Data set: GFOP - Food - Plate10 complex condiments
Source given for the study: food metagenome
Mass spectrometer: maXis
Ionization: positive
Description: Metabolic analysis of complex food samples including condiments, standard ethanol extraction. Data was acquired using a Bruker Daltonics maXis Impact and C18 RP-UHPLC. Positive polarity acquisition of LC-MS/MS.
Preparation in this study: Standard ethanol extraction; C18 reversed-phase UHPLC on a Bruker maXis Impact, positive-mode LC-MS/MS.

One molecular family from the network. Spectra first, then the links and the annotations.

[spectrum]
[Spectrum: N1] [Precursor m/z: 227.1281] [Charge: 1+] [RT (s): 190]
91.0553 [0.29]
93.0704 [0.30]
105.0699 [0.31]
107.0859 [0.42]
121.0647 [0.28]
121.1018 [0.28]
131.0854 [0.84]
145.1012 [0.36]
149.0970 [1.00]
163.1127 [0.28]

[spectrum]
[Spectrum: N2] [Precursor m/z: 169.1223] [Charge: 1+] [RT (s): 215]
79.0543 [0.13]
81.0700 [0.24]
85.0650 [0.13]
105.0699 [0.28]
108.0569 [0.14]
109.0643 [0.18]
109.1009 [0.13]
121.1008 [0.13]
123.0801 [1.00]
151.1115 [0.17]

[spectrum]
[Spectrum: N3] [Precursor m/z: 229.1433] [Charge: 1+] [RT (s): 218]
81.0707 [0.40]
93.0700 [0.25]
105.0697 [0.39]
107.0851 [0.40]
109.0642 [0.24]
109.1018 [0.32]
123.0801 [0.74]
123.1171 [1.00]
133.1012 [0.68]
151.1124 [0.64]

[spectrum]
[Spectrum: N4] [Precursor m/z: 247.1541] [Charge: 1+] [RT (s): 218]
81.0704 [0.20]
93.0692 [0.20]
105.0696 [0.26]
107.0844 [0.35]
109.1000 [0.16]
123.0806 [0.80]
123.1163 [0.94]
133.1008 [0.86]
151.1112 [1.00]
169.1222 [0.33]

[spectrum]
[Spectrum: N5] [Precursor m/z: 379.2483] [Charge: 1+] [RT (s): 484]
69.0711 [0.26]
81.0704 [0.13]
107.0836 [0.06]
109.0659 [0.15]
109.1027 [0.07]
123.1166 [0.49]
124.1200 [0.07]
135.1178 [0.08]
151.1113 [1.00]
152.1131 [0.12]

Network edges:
N1 to N3: +2.0152, +H2
N3 to N4: +18.0108, +H2O
N2 to N3: +60.0210, +C2H4O2
N4 to N5: +132.0942, +C10H12

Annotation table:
N1: Level 2: 12-hydroxyjasmonic acid | C12H18O4 | [M+H]+ | O=C(O)CC1CCC(=O)C1CC=CCCO. Belongs to Lipids and lipid-like molecules > Fatty Acyls.
N3: Fragment formulas: 123.0801 C8H11O+, 107.0851 C8H11+, 81.0707 C6H9+. C12H21O4+; most likely C12H20O4 as [M+H]+. No structure assigned. Estimated probability 0.93.
N4: C12H23O5+; most likely C12H22O5 as [M+H]+. No structure assigned.
N2: The ion is C10H17O2+.
N5: C22H35O5+; most likely C22H34O5 as [M+H]+. No structure assigned. This ion alone may not settle the call.
